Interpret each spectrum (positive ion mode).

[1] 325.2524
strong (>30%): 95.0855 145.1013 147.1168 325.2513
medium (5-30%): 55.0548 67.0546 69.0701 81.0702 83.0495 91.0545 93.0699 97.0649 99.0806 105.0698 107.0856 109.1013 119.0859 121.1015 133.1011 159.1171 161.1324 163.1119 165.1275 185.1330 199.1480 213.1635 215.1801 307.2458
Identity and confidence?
The ion is C23H33O+. Confidence 0.99. Observed at 5.5 min.
Assigned peaks: 55.0548 C4H7+; 67.0546 C5H7+; 69.0701 C5H9+; 81.0702 C6H9+; 83.0495 C5H7O+; 91.0545 C7H7+; 93.0699 C7H9+; 95.0855 C7H11+; 97.0649 C6H9O+; 99.0806 C6H11O+; 105.0698 C8H9+; 107.0856 C8H11+; 109.1013 C8H13+; 119.0859 C9H11+; 121.1015 C9H13+; 133.1011 C10H13+; 145.1013 C11H13+; 147.1168 C11H15+; 159.1171 C12H15+; 161.1324 C12H17+; 163.1119 C11H15O+; 165.1275 C11H17O+; 185.1330 C14H17+; 199.1480 C15H19+; 213.1635 C16H21+; 215.1801 C16H23+; 325.2513 precursor

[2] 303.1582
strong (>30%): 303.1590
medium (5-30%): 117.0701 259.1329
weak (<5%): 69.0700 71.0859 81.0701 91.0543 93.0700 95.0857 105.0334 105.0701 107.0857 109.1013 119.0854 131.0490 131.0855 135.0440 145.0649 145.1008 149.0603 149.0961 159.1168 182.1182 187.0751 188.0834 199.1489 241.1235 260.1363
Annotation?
Precursor ion composition C18H23O4+; no structure assigned. Observed at 5.5 min.
Assigned peaks: 69.0700 C5H9+; 71.0859 C5H11+; 81.0701 C6H9+; 91.0543 C7H7+; 93.0700 C7H9+; 95.0857 C7H11+; 105.0334 C7H5O+; 105.0701 C8H9+; 107.0857 C8H11+; 109.1013 C8H13+; 117.0701 C9H9+; 119.0854 C9H11+; 131.0490 C9H7O+; 131.0855 C10H11+; 135.0440 C8H7O2+; 145.0649 C10H9O+; 145.1008 C11H13+; 149.0603 C9H9O2+; 149.0961 C10H13O+; 159.1168 C12H15+; 187.0751 C12H11O2+; 199.1489 C15H19+; 241.1235 C16H17O2+ (C2H6O2 lost); 259.1329 C16H19O3+ (C2H4O lost); 303.1590 precursor

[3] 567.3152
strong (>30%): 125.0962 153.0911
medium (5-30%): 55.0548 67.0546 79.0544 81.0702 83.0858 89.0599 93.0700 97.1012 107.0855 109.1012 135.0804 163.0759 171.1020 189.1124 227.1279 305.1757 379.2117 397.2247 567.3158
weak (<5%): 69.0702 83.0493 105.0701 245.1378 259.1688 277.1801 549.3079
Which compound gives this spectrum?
The ion is best explained as C30H47O10+. Observed at 5.6 min.
Assigned peaks: 55.0548 C4H7+; 67.0546 C5H7+; 79.0544 C6H7+; 81.0702 C6H9+; 83.0858 C6H11+; 89.0599 C4H9O2+; 93.0700 C7H9+; 97.1012 C7H13+; 107.0855 C8H11+; 109.1012 C8H13+; 125.0962 C8H13O+; 135.0804 C9H11O+; 153.0911 C9H13O2+; 163.0759 C10H11O2+; 171.1020 C9H15O3+; 189.1124 C9H17O4+; 227.1279 C12H19O4+; 305.1757 C18H25O4+; 379.2117 C21H31O6+; 567.3158 precursor

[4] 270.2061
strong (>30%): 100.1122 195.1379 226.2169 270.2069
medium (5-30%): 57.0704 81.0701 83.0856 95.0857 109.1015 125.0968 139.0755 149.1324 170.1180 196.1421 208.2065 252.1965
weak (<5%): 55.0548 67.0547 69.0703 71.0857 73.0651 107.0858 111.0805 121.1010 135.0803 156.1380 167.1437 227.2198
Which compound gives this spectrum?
The ion is C15H28NO3+. Confidence 0.99. Observed at 5.7 min.
Assigned peaks: 55.0548 C4H7+; 57.0704 C4H9+; 67.0547 C5H7+; 69.0703 C5H9+; 73.0651 C4H9O+; 81.0701 C6H9+; 83.0856 C6H11+; 95.0857 C7H11+; 100.1122 C6H14N+; 107.0858 C8H11+; 109.1015 C8H13+; 121.1010 C9H13+; 125.0968 C8H13O+; 139.0755 C8H11O2+; 149.1324 C11H17+; 167.1437 C11H19O+; 170.1180 C9H16NO2+; 195.1379 C12H19O2+ (C3H9NO lost); 208.2065 C14H26N+ (CH2O3 lost); 226.2169 C14H28NO+ (CO2 lost); 252.1965 C15H26NO2+ (H2O lost); 270.2069 precursor

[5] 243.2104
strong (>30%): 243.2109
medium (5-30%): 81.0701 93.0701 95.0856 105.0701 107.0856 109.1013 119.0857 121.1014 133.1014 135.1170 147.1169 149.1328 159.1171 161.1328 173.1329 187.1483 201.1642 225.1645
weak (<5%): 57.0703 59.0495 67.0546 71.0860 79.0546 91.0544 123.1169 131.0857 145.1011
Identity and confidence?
The ion is C18H27+. Confidence 1.00. Observed at 5.7 min.
Assigned peaks: 57.0703 C4H9+; 67.0546 C5H7+; 71.0860 C5H11+; 79.0546 C6H7+; 81.0701 C6H9+; 91.0544 C7H7+; 93.0701 C7H9+; 95.0856 C7H11+; 105.0701 C8H9+; 107.0856 C8H11+; 109.1013 C8H13+; 119.0857 C9H11+; 121.1014 C9H13+; 123.1169 C9H15+; 131.0857 C10H11+; 133.1014 C10H13+; 135.1170 C10H15+; 145.1011 C11H13+ (C7H14 lost); 147.1169 C11H15+ (C7H12 lost); 149.1328 C11H17+ (C7H10 lost); 159.1171 C12H15+ (C6H12 lost); 161.1328 C12H17+ (C6H10 lost); 173.1329 C13H17+ (C5H10 lost); 187.1483 C14H19+ (C4H8 lost); 201.1642 C15H21+ (C3H6 lost); 243.2109 precursor

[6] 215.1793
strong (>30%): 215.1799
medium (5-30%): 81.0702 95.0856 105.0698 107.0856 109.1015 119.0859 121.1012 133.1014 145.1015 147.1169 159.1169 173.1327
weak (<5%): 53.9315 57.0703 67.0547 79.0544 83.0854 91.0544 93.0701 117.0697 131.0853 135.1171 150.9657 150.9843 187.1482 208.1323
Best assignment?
The ion is C16H23+. Confidence 1.00. Observed at 5.8 min.
Assigned peaks: 57.0703 C4H9+; 67.0547 C5H7+; 79.0544 C6H7+; 81.0702 C6H9+; 83.0854 C6H11+; 91.0544 C7H7+; 93.0701 C7H9+; 95.0856 C7H11+; 105.0698 C8H9+; 107.0856 C8H11+; 109.1015 C8H13+; 117.0697 C9H9+ (C7H14 lost); 119.0859 C9H11+ (C7H12 lost); 121.1012 C9H13+ (C7H10 lost); 131.0853 C10H11+ (C6H12 lost); 133.1014 C10H13+ (C6H10 lost); 135.1171 C10H15+ (C6H8 lost); 145.1015 C11H13+ (C5H10 lost); 147.1169 C11H15+ (C5H8 lost); 159.1169 C12H15+ (C4H8 lost); 173.1327 C13H17+ (C3H6 lost); 187.1482 C14H19+ (C2H4 lost); 215.1799 precursor

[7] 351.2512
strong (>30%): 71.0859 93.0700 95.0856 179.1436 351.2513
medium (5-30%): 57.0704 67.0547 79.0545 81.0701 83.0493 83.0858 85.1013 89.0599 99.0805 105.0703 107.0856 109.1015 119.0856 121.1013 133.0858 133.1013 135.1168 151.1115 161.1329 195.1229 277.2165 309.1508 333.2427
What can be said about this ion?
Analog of FA 18:3;O; mass difference +56.0262, +C3H4O. So [M+H]+ of C21H34O4. The formula is firmer than the structure. Observed at 6.0 min.
Assigned peaks: 67.0547 C5H7+; 71.0859 C5H11+; 79.0545 C6H7+; 81.0701 C6H9+; 83.0493 C5H7O+; 83.0858 C6H11+; 93.0700 C7H9+; 95.0856 C7H11+; 99.0805 C6H11O+; 105.0703 C8H9+; 107.0856 C8H11+; 109.1015 C8H13+; 119.0856 C9H11+; 121.1013 C9H13+; 133.1013 C10H13+; 135.1168 C10H15+; 151.1115 C10H15O+; 161.1329 C12H17+; 179.1436 C12H19O+; 277.2165 C18H29O2+ (C3H6O2 lost); 333.2427 C21H33O3+ (H2O lost); 351.2513 precursor

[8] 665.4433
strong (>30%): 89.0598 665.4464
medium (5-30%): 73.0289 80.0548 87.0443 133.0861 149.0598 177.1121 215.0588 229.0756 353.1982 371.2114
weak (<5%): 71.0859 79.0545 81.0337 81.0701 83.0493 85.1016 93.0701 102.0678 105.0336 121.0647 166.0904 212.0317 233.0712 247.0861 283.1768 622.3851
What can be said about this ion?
C32H66NaO12+; most likely C32H66O12 as [M+Na]+. No structure assigned. This ion alone may not settle the call. Confidence 0.91. Observed at 6.1 min.
Assigned peaks: 71.0859 C5H11+; 73.0289 C3H5O2+; 79.0545 C6H7+; 81.0337 C5H5O+; 81.0701 C6H9+; 83.0493 C5H7O+; 85.1016 C6H13+; 87.0443 C4H7O2+; 89.0598 C4H9O2+; 93.0701 C7H9+; 105.0336 C7H5O+; 121.0647 C8H9O+; 133.0861 C6H13O3+; 149.0598 C9H9O2+; 177.1121 C8H17O4+; 283.1768 C12H27O7+; 665.4464 precursor

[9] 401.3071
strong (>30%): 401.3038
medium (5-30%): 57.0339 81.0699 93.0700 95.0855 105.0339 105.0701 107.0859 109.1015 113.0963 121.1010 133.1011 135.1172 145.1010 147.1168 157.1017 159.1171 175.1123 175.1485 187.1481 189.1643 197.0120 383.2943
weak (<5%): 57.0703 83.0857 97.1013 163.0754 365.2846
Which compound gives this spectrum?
The ion is C26H41O3+. Confidence 1.00. Observed at 6.4 min.
Structure candidates for C26H40O3 [M+H]+, most likely first: CCC(=O)CCC(C)C1CCC2C3CCC4=CC(=O)CCC4(C)C3(O)CCC12C: 0.07; CCC(=O)CCC(C)C1CCC2C3C(=O)C=C4CC(O)CCC4(C)C3CCC12C (in silico): 0.06; something else: 0.87
Assigned peaks: 57.0339 C3H5O+; 57.0703 C4H9+; 81.0699 C6H9+; 83.0857 C6H11+; 93.0700 C7H9+; 95.0855 C7H11+; 97.1013 C7H13+; 105.0339 C7H5O+; 105.0701 C8H9+; 107.0859 C8H11+; 109.1015 C8H13+; 113.0963 C7H13O+; 121.1010 C9H13+; 133.1011 C10H13+; 135.1172 C10H15+; 145.1010 C11H13+; 147.1168 C11H15+; 157.1017 C12H13+; 159.1171 C12H15+; 163.0754 C10H11O2+; 175.1123 C12H15O+; 175.1485 C13H19+; 187.1481 C14H19+; 189.1643 C14H21+; 365.2846 C26H37O+ (2 H2O lost); 383.2943 C26H39O2+ (H2O lost); 401.3038 precursor

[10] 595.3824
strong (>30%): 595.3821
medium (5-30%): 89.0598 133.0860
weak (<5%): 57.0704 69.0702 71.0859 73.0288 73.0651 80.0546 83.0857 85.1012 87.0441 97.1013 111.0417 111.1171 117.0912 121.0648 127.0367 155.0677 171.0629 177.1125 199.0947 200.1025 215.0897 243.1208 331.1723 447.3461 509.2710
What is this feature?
C31H56NaO9+; most likely C31H56O9 as [M+Na]+. No structure assigned. Confidence 0.96. Observed at 6.9 min.
Structure candidates for C31H56O9 [M+Na]+, most likely first: CCCCCCC(C)(C)c1ccc(OCCOCCOCCOCCOCCOCCOCCOCCO)cc1: 0.20; CCCCCCCCCc1ccc(OCCOCCOCCOCCOCCOCCOCCOCCO)cc1: 0.07; something else: 0.73
Assigned peaks: 57.0704 C4H9+; 69.0702 C5H9+; 71.0859 C5H11+; 73.0288 C3H5O2+; 73.0651 C4H9O+; 83.0857 C6H11+; 85.1012 C6H13+; 87.0441 C4H7O2+; 97.1013 C7H13+; 111.0417 C4H8NaO2+; 111.1171 C8H15+; 121.0648 C8H9O+; 127.0367 C4H8NaO3+; 155.0677 C6H12NaO3+; 171.0629 C6H12NaO4+; 199.0947 C8H16NaO4+; 215.0897 C8H16NaO5+; 243.1208 C10H20NaO5+; 331.1723 C14H28NaO7+; 509.2710 C25H42NaO9+ (C6H14 lost); 595.3821 precursor

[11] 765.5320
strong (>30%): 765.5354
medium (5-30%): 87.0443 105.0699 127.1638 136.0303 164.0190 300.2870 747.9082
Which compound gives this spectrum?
C38H78NaO13+; most likely C38H78O13 as [M+Na]+. No structure assigned. This ion alone may not settle the call. Confidence 0.92. Observed at 7.4 min.
Assigned peaks: 87.0443 C4H7O2+; 105.0699 C8H9+; 765.5354 precursor

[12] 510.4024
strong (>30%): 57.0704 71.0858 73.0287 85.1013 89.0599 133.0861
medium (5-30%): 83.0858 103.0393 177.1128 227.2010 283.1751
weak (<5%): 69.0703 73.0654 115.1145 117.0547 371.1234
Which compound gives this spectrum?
C26H56NO8+; most likely C26H52O8 as [M+NH4]+. No structure assigned. Confidence 0.96. Observed at 7.8 min.
Structure candidates for C26H52O8 [M+NH4]+, most likely first: CCCCCCCCCCCCCOCCOCCOCCOCCOCCOCCOC=O (in silico): 0.05; CCCCCCCCCCCCCC(=O)OCCOCCOCCOCCOCCOCCO: 0.05; something else: 0.90
Assigned peaks: 57.0704 C4H9+; 71.0858 C5H11+; 73.0287 C3H5O2+; 83.0858 C6H11+; 85.1013 C6H13+; 89.0599 C4H9O2+; 103.0393 C4H7O3+; 117.0547 C5H9O3+; 133.0861 C6H13O3+; 177.1128 C8H17O4+; 227.2010 C14H27O2+; 283.1751 C12H27O7+

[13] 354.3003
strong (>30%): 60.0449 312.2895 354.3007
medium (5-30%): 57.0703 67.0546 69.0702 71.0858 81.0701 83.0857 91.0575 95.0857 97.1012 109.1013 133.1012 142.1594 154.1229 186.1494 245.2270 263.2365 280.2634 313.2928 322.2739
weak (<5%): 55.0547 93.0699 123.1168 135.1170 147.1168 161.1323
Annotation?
The ion is C21H40NO3+. Confidence 1.00. Observed at 8.3 min.
Assigned peaks: 55.0547 C4H7+; 57.0703 C4H9+; 60.0449 C2H6NO+; 67.0546 C5H7+; 69.0702 C5H9+; 71.0858 C5H11+; 81.0701 C6H9+; 83.0857 C6H11+; 93.0699 C7H9+; 95.0857 C7H11+; 97.1012 C7H13+; 109.1013 C8H13+; 123.1168 C9H15+; 133.1012 C10H13+; 135.1170 C10H15+; 142.1594 C9H20N+; 147.1168 C11H15+; 154.1229 C9H16NO+; 161.1323 C12H17+; 186.1494 C10H20NO2+; 245.2270 C18H29+; 263.2365 C18H31O+ (C3H9NO2 lost); 280.2634 C18H34NO+ (C3H6O2 lost); 312.2895 C19H38NO2+ (C2H2O lost); 322.2739 C20H36NO2+ (CH4O lost); 354.3007 precursor

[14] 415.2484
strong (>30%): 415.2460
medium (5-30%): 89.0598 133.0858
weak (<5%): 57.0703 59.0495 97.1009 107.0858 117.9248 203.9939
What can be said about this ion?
Level 4: C25H35O5+. Observed at 8.4 min.
Assigned peaks: 57.0703 C4H9+; 59.0495 C3H7O+; 97.1009 C7H13+; 107.0858 C8H11+; 415.2460 precursor

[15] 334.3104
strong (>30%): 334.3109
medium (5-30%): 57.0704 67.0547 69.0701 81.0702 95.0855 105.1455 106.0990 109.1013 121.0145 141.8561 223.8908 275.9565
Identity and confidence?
The ion is C22H40NO+. Confidence 1.00. Observed at 8.4 min.
Assigned peaks: 57.0704 C4H9+; 67.0547 C5H7+; 69.0701 C5H9+; 81.0702 C6H9+; 95.0855 C7H11+; 109.1013 C8H13+; 334.3109 precursor

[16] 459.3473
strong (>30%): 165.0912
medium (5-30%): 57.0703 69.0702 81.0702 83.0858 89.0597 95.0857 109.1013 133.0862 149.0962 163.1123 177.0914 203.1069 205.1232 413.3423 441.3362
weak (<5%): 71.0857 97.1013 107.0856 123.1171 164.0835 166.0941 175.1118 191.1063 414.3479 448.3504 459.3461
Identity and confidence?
The ion is C29H47O4+. Class: Prenol lipids. Confidence 1.00. Observed at 8.5 min.
Assigned peaks: 57.0703 C4H9+; 69.0702 C5H9+; 81.0702 C6H9+; 83.0858 C6H11+; 95.0857 C7H11+; 109.1013 C8H13+; 149.0962 C10H13O+; 163.1123 C11H15O+; 165.0912 C10H13O2+; 177.0914 C11H13O2+; 191.1063 C12H15O2+; 203.1069 C13H15O2+; 205.1232 C13H17O2+; 413.3423 C28H45O2+ (CH2O2 lost); 441.3362 C29H45O3+ (H2O lost); 459.3461 precursor

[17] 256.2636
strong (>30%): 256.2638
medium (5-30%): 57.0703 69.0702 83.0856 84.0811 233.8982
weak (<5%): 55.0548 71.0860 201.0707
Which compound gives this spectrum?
C16H34NO+; most likely C16H33NO as [M+H]+. No structure assigned. Confidence 0.79. Observed at 8.6 min.
Assigned peaks: 55.0548 C4H7+; 57.0703 C4H9+; 69.0702 C5H9+; 71.0860 C5H11+; 83.0856 C6H11+; 84.0811 C5H10N+; 256.2638 precursor

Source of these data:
Organism: Homo sapiens
Mass spectrometer: Q Exactive
Preparation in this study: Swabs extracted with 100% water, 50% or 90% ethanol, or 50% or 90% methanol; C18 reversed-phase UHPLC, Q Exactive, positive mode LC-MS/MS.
Method: C18 RP-UHPLC Q Exactive positive
Swab type: S2
Material: feces
Extract: 50% methanol
Dataset: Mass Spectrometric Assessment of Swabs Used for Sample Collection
Tags: Swab, metabolomics, GNPS, feces
